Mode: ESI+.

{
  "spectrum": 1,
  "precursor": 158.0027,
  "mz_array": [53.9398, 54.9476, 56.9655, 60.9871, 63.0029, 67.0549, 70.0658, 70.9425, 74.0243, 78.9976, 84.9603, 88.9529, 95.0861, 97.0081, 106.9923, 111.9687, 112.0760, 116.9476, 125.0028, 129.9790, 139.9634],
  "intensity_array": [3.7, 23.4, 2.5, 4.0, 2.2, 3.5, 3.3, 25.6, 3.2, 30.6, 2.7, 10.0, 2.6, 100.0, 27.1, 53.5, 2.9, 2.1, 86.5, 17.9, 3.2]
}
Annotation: Not annotated. RT 1.4 min.

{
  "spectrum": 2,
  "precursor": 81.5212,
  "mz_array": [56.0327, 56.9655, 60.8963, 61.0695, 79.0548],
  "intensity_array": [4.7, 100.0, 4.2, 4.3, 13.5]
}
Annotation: Not annotated. RT 1.4 min.

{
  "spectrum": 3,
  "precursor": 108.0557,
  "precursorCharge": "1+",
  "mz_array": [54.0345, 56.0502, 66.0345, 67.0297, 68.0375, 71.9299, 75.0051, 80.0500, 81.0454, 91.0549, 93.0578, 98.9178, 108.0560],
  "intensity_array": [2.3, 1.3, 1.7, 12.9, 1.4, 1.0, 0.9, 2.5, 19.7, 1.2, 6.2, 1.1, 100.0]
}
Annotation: The ion is C5H6N3+. RT 1.5 min.
Peak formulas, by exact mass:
  108.0560 C5H6N3+ precursor
  81.0454 C4H5N2+
  67.0297 C3H3N2+
  66.0345 C4H4N+
  54.0345 C3H4N+

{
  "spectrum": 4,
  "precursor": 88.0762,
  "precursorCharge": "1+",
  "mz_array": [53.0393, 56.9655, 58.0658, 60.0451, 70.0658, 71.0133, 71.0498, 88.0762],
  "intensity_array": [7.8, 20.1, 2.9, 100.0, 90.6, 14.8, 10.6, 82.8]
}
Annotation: C4H10NO+; most likely C4H9NO as [M+H]+. No structure assigned. RT 1.5 min.
Peak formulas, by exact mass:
  88.0762 C4H10NO+ precursor
  71.0498 C4H7O+
  70.0658 C4H8N+
  60.0451 C2H6NO+
  53.0393 C4H5+
Structure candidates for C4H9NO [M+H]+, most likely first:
  N-ethylacetamide, CCNC(C)=O (41%)
  3-methylazetidin-2-ol, CC1CNC1O (6%)
  1-methylazetidin-2-ol, CN1CCC1O (6%)
  2-methylazetidin-2-ol, CC1(O)CCN1 (4%)
  none of these (43%)

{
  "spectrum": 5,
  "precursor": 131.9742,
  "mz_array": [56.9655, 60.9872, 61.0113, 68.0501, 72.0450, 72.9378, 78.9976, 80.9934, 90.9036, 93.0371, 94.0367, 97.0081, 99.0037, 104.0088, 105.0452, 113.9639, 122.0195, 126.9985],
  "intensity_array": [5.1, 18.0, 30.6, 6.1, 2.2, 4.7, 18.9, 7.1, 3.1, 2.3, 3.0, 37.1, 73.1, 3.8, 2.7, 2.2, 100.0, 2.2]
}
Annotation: Unassigned. RT 1.6 min.

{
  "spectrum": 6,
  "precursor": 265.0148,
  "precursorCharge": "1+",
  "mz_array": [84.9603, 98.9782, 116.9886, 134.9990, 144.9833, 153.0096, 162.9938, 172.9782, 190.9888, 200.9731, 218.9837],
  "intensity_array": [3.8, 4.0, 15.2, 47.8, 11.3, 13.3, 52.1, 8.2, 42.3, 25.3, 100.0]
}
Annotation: No confident match or formula. RT 1.6 min.

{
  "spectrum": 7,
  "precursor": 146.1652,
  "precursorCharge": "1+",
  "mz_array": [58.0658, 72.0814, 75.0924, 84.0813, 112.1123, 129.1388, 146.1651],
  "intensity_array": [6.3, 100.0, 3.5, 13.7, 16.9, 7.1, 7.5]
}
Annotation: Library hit: spermidine; C7H19N3; [M+H]+; NCCCCNCCCN. Class: Organic nitrogen compounds > Organonitrogen compounds. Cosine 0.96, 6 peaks. RT 1.7 min.
Peak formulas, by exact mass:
  146.1651 C7H20N3+ precursor
  129.1388 C7H17N2+
  75.0924 C3H11N2+
  72.0814 C4H10N+ from *CCCCN
  58.0658 C3H8N+

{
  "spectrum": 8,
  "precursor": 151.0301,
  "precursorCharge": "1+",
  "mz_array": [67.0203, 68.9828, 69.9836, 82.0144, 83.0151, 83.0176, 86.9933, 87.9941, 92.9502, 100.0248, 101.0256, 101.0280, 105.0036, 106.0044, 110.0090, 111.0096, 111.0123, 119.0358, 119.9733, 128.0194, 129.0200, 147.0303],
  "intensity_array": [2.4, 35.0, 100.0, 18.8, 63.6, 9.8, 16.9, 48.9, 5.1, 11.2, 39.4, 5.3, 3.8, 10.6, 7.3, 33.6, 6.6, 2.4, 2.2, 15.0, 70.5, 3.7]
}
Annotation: No confident match or formula. RT 1.7 min.

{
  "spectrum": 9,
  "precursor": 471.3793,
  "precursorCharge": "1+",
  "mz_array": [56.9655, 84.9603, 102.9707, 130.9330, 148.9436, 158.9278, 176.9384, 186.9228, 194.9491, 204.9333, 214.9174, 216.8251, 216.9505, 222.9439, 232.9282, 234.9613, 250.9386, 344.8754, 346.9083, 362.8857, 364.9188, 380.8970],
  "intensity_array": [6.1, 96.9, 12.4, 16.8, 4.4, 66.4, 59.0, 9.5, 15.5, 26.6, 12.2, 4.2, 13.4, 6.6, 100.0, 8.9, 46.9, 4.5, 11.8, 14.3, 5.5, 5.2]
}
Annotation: No annotation. RT 1.7 min.

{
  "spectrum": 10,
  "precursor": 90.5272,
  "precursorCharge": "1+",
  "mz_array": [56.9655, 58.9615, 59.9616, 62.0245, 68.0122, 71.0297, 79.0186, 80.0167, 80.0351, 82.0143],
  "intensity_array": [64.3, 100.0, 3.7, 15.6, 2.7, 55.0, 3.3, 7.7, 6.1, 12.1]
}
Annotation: Not annotated. RT 1.7 min.

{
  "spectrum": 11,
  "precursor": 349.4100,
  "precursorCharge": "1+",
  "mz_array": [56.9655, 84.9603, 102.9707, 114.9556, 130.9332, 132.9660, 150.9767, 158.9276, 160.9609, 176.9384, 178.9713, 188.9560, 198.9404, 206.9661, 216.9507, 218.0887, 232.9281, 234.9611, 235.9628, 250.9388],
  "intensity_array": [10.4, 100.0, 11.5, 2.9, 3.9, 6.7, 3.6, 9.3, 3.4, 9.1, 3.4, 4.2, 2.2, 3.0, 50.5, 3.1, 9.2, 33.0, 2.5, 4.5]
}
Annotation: Not annotated. RT 1.7 min.

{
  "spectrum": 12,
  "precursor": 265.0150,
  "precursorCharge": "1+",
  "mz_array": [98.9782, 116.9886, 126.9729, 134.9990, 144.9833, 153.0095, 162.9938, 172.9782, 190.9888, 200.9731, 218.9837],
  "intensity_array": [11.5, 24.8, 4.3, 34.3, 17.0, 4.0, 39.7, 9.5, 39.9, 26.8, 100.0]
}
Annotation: Not annotated. RT 1.8 min.

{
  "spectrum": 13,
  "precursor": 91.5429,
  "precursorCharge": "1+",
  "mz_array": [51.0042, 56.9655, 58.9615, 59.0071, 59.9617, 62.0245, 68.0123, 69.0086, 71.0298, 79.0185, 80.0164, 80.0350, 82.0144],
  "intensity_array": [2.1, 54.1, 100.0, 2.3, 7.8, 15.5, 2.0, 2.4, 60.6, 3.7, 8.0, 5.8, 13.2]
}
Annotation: Not annotated. RT 1.8 min.

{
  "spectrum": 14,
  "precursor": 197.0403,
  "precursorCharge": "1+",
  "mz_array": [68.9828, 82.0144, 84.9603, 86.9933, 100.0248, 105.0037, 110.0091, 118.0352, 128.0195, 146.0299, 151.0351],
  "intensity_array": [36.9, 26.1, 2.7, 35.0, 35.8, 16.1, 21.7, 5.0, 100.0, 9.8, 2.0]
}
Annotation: No annotation. RT 1.8 min.

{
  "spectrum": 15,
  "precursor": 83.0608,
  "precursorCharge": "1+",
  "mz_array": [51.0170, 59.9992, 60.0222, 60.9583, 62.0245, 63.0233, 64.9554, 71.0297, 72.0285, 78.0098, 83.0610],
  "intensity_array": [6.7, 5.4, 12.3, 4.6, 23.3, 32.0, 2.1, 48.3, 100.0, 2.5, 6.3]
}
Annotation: No annotation. RT 1.9 min.

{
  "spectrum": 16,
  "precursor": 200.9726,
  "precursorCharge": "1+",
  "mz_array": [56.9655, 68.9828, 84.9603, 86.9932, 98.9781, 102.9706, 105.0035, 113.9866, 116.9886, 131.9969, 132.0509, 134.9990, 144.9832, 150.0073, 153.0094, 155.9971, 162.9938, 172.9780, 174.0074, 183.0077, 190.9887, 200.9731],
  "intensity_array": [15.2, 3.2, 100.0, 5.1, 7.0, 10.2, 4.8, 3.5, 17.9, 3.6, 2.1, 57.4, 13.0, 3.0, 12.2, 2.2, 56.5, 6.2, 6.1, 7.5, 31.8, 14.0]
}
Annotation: No confident match or formula. RT 1.9 min.

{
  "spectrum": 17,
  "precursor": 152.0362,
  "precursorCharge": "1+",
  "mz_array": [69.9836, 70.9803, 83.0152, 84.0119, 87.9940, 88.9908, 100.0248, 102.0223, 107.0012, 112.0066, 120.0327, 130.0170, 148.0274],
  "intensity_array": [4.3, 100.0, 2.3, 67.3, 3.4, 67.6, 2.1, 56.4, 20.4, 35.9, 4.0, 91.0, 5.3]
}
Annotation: Unknown. RT 1.9 min.

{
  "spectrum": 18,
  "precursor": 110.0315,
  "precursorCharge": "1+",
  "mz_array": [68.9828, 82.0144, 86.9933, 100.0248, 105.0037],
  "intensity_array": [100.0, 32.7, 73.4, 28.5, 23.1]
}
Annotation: No annotation. RT 1.9 min.

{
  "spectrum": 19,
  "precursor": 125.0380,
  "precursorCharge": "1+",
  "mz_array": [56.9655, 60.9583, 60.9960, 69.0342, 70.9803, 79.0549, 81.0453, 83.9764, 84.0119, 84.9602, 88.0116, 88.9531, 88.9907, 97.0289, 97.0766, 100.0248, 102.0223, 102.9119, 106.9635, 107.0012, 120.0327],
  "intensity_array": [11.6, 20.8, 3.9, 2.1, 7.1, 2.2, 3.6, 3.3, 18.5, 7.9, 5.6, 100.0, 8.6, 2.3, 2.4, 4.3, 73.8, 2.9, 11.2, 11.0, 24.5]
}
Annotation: Unknown. RT 1.9 min.

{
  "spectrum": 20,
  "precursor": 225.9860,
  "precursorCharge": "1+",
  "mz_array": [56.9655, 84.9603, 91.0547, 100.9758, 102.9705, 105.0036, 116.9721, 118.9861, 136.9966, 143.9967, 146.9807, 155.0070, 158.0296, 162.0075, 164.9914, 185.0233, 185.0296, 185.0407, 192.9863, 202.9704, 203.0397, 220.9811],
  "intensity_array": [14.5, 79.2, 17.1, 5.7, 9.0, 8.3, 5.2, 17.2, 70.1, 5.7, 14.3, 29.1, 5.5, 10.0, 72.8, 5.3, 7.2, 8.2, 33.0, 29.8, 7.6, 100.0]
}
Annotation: Unassigned. RT 1.9 min.

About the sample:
Source: Arabidopsis thaliana
Mass spectrometer: Q Exactive
Preparation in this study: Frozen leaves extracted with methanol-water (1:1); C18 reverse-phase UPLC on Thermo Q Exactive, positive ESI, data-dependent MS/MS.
Run details: time: 6 h after wounding; extract: methanol-water (1:1); setting: far-red enriched light; method: C18 reverse phase, positive ESI, Q Exactive; treatment: wounding; genotype: wild type (Col); material: leaves
Dataset: Athaliana WT mutant 0-6h positive mode
Repository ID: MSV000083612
